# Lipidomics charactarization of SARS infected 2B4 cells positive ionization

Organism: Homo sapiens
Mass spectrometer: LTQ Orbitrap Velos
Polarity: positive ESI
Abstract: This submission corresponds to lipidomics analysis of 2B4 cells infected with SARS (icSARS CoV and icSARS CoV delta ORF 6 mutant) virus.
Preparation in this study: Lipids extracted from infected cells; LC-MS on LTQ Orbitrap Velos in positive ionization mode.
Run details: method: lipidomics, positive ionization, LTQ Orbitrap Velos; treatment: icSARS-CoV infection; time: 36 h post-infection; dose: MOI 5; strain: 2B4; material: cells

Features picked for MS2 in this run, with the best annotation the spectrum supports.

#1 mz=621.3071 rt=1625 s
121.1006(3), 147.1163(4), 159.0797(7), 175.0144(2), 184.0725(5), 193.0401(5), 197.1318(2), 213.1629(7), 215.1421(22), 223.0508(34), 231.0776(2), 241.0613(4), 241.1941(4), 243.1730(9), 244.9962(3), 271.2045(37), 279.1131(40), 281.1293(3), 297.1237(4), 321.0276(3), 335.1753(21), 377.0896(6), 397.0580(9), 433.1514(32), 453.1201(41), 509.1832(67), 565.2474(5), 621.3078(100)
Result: C33H51O7P2+; most likely C33H50O7P2 as [M+H]+. No structure assigned. Likely class: Benzene and substituted derivatives. Estimated probability 0.96.
Chance of each structure for C33H50O7P2 [M+H]+: CC(C)(C)c1ccc(OP2OCC3(CO2)COP(=O)(Oc2ccc(C(C)(C)C)cc2C(C)(C)C)OC3)c(C(C)(C)C)c1: 0.30 | CC(C)(C)c1ccc(OP2(=O)OCC3(CO2)COP(=O)(c2ccc(C(C)(C)C)cc2C(C)(C)C)OC3)c(C(C)(C)C)c1 (in silico): 0.04 | other: 0.66
Annotated peaks: 121.1006: C9H13+ | 147.1163: C11H15+ | 159.0797: C11H11O+ | 213.1629: C16H21+ | 215.1421: C15H19O+ | 223.0508: C11H12O3P+ | 241.0613: C11H14O4P+ | 241.1941: C18H25+ | 243.1730: C17H23O+ | 244.9962: C5H11O7P2+ | 271.2045: C19H27O+ | 279.1131: C15H20O3P+ | 297.1237: C15H22O4P+ | 335.1753: C19H28O3P+ | 377.0896: C15H23O7P2+ | 397.0580: C17H19O7P2+ | 433.1514: C19H31O7P2+ | 453.1201: C21H27O7P2+ | 509.1832: C25H35O7P2+ | 565.2474: C29H43O7P2+ (loss of C4H8) | 621.3078: C33H51O7P2+ (precursor)

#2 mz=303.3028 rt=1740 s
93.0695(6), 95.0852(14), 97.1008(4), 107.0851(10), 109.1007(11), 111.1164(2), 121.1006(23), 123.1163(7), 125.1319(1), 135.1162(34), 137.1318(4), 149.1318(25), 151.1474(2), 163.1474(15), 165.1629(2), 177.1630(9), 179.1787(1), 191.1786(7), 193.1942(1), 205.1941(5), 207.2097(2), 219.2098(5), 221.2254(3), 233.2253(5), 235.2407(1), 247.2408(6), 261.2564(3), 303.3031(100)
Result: Ion formula C22H39+; adduct and structure open. Estimated probability 1.00.
Chance of each structure for C22H38 [M+H]+: CCC=CCC=CCC=CCC=CCCCCCCCCC (in silico): 0.11 | other: 0.89
Annotated peaks: 93.0695: C7H9+ | 95.0852: C7H11+ | 97.1008: C7H13+ | 107.0851: C8H11+ | 109.1007: C8H13+ | 111.1164: C8H15+ | 121.1006: C9H13+ | 123.1163: C9H15+ | 135.1162: C10H15+ | 137.1318: C10H17+ | 149.1318: C11H17+ | 151.1474: C11H19+ | 163.1474: C12H19+ | 165.1629: C12H21+ | 177.1630: C13H21+ | 191.1786: C14H23+ | 205.1941: C15H25+ (loss of C7H14) | 207.2097: C15H27+ (loss of C7H12) | 219.2098: C16H27+ (loss of C6H12) | 221.2254: C16H29+ (loss of C6H10) | 233.2253: C17H29+ (loss of C5H10) | 247.2408: C18H31+ (loss of C4H8) | 261.2564: C19H33+ (loss of C3H6) | 303.3031: C22H39+ (precursor)

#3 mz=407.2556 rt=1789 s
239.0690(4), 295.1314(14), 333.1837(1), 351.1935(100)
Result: Ion formula C27H35O3+; adduct and structure open. Estimated probability 0.92.
Annotated peaks: 295.1314: C19H19O3+ | 351.1935: C23H27O3+ (loss of C4H8)

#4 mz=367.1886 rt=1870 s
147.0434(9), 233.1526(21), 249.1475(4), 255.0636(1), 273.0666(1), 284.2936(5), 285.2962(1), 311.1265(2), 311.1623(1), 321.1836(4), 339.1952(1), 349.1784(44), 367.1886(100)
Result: Ion formula C23H27O4+; adduct and structure open. Estimated probability 0.99.
Annotated peaks: 147.0434: C9H7O2+ | 233.1526: C15H21O2+ | 249.1475: C15H21O3+ | 321.1836: C22H25O2+ (loss of CH2O2) | 349.1784: C23H25O3+ (loss of H2O) | 367.1886: C23H27O4+ (precursor)

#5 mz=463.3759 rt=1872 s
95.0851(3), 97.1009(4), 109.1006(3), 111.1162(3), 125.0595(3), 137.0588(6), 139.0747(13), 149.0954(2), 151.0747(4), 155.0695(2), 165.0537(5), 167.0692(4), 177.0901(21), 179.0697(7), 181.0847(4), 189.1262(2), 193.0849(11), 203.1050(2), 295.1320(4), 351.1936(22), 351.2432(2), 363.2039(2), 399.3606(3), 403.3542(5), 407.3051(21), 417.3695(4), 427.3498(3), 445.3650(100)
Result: C29H51O4+; most likely C29H50O4 as [M+H]+. No structure assigned. Estimated probability 0.83.
Chance of each structure for C29H50O4 [M+H]+: CC1=C(C)C(=O)C2(CCC(C)(O)CCCC(C)CCCC(C)CCCC(C)C)OC2(C)C1=O: 0.12 | Alpha-Tocospiro A, CC(=O)C1(O)C(C)=C(C)C(=O)C12CCC(C)(CCCC(C)CCCC(C)CCCC(C)C)O2: 0.11 | CC1=C(CCC(C)(O)CCCC(C)CCCC(C)CCCC(C)C)C(=O)C2(C)OC2(C)C1=O: 0.11 | CC(=O)C12OC(C)(CCCC(C)CCCC(C)CCCC(C)C)CCC1(O)C(=O)C(C)=C2C: 0.05 | CC1=C2CCC(C)(CCCC(C)CCCC(C)CCCC(C)C)OC23OC3(C)C(C)(O)C1=O: 0.03 | other: 0.58
Annotated peaks: 137.0588: C8H9O2+ | 139.0747: C8H11O2+ | 151.0747: C9H11O2+ | 165.0537: C9H9O3+ | 177.0901: C11H13O2+ | 179.0697: C10H11O3+ | 181.0847: C10H13O3+ | 193.0849: C11H13O3+ | 403.3542: C27H47O2+ (loss of C2H4O2) | 417.3695: C28H49O2+ (loss of CH2O2) | 445.3650: C29H49O3+ (loss of H2O)

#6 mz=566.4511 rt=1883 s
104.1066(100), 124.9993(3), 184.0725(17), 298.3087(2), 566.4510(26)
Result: Ion formula C30H65NO6P+; adduct and structure open. Likely class: Glycerophospholipids. Estimated probability 1.00.
Annotated peaks: 104.1066: C5H14NO+ | 184.0725: C5H15NO4P+ | 566.4510: C30H65NO6P+ (precursor)

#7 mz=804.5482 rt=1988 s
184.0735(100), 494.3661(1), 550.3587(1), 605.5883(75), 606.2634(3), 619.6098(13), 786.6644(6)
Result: PC 38:7, C46H78NO8P, [M+H]+; phosphatidylcholine by its class-specific fragments.
Annotated peaks: 184.0735: C5H15NO4P+ | 605.5883: C43H75N+•

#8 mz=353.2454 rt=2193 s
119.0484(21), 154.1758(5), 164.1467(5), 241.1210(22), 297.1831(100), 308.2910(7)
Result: Ion formula C24H33O2+; adduct and structure open. Estimated probability 0.99.
Annotated peaks: 119.0484: C8H7O+ | 241.1210: C16H17O2+ | 297.1831: C20H25O2+ (loss of C4H8)

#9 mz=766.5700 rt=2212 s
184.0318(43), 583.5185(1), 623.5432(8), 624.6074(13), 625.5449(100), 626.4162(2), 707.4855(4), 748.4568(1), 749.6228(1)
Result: Ion formula C44H81NO7P+; adduct and structure open. Likely class: Glycerophospholipids. Estimated probability 0.95.
Annotated peaks: 624.6074: C43H78NO+

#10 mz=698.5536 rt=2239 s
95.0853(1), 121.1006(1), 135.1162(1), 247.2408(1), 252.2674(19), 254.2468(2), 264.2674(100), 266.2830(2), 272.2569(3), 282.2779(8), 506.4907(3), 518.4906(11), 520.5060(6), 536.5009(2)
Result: [M+H]+ of HexCer 18:1;O2/16:1, C40H75NO8 (rule-based lipid annotation).
Annotated peaks: 252.2674: C17H34N+ | 264.2674: C18H34N+ | 282.2779: C18H36NO+ | 518.4906: C34H64NO2+ | 520.5060: C34H66NO2+

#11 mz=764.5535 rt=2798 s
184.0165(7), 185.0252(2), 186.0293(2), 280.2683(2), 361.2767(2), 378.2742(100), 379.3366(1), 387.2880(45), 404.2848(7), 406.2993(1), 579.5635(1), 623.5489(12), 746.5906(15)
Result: Ion formula C44H79NO7P+; adduct and structure open. Likely class: Glycerophospholipids. Estimated probability 0.99.
Annotated peaks: 378.2742: C19H41NO4P+ | 387.2880: C25H39O3+ | 623.5489: C39H76O3P+

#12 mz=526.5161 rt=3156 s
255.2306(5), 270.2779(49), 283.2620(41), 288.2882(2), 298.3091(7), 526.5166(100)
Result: Ion formula C33H68NO3+; adduct and structure open. Estimated probability 0.98.
Annotated peaks: 255.2306: C16H31O2+ | 270.2779: C17H36NO+ | 283.2620: C18H35O2+ | 288.2882: C17H38NO2+ | 298.3091: C19H40NO+ | 526.5166: C33H68NO3+ (precursor)

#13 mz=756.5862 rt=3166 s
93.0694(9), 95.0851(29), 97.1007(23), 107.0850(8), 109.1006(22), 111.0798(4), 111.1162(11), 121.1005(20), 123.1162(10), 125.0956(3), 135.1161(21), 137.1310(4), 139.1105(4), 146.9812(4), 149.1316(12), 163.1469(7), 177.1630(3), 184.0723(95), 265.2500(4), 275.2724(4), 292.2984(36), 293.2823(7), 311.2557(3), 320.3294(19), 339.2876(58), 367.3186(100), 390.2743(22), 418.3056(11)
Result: Ion formula C43H83NO7P+; adduct and structure open. Likely class: Glycerophospholipids. Estimated probability 0.99.
Annotated peaks: 93.0694: C7H9+ | 95.0851: C7H11+ | 97.1007: C7H13+ | 107.0850: C8H11+ | 109.1006: C8H13+ | 111.1162: C8H15+ | 121.1005: C9H13+ | 123.1162: C9H15+ | 135.1161: C10H15+ | 149.1316: C11H17+ | 163.1469: C12H19+ | 184.0723: C5H15NO4P+ | 275.2724: C20H35+ | 292.2984: C20H38N+ | 293.2823: C20H37O+ | 320.3294: C22H42N+ | 339.2876: C21H39O3+ | 367.3186: C23H43O3+ | 390.2743: C20H41NO4P+ | 418.3056: C22H45NO4P+

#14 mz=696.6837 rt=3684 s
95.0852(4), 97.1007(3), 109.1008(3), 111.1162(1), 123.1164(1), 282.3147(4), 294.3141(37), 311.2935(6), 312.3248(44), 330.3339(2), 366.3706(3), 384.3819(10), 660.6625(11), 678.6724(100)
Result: C44H90NO4+; most likely C44H89NO4 as [M+H]+. No structure assigned. Likely class: Sphingolipids. Estimated probability 0.99.
Annotated peaks: 294.3141: C20H40N+ | 311.2935: C20H39O2+ | 312.3248: C20H42NO+ | 384.3819: C24H50NO2+ | 660.6625: C44H86NO2+ (loss of 2 H2O) | 678.6724: C44H88NO3+ (loss of H2O)

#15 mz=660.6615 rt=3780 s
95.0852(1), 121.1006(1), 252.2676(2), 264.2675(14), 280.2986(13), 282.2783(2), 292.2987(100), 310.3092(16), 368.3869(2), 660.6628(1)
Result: Ion formula C44H86NO2+; adduct and structure open. Likely class: Sphingolipids. Estimated probability 1.00.
Annotated peaks: 264.2675: C18H34N+ | 280.2986: C19H38N+ | 292.2987: C20H38N+ | 310.3092: C20H40NO+ | 660.6628: C44H86NO2+ (precursor)

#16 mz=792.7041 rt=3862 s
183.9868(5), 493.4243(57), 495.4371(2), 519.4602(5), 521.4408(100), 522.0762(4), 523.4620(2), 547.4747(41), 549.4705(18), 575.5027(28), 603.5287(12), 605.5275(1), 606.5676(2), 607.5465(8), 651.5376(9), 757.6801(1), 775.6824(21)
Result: Ion formula C49H94NO6+; adduct and structure open. Likely class: Glycerolipids. Estimated probability 0.95.
Annotated peaks: 493.4243: C31H57O4+ | 519.4602: C30H63O6+ | 521.4408: C32H59NO4+• | 549.4705: C34H63NO4+• | 575.5027: C37H67O4+

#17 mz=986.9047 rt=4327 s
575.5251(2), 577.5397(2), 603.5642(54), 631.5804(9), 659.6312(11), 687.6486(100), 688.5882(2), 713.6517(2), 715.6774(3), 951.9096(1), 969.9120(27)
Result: Ion formula probably C63H120NO6+.
Annotated peaks: 659.6312: C44H83O3+ | 687.6486: C42H87O6+
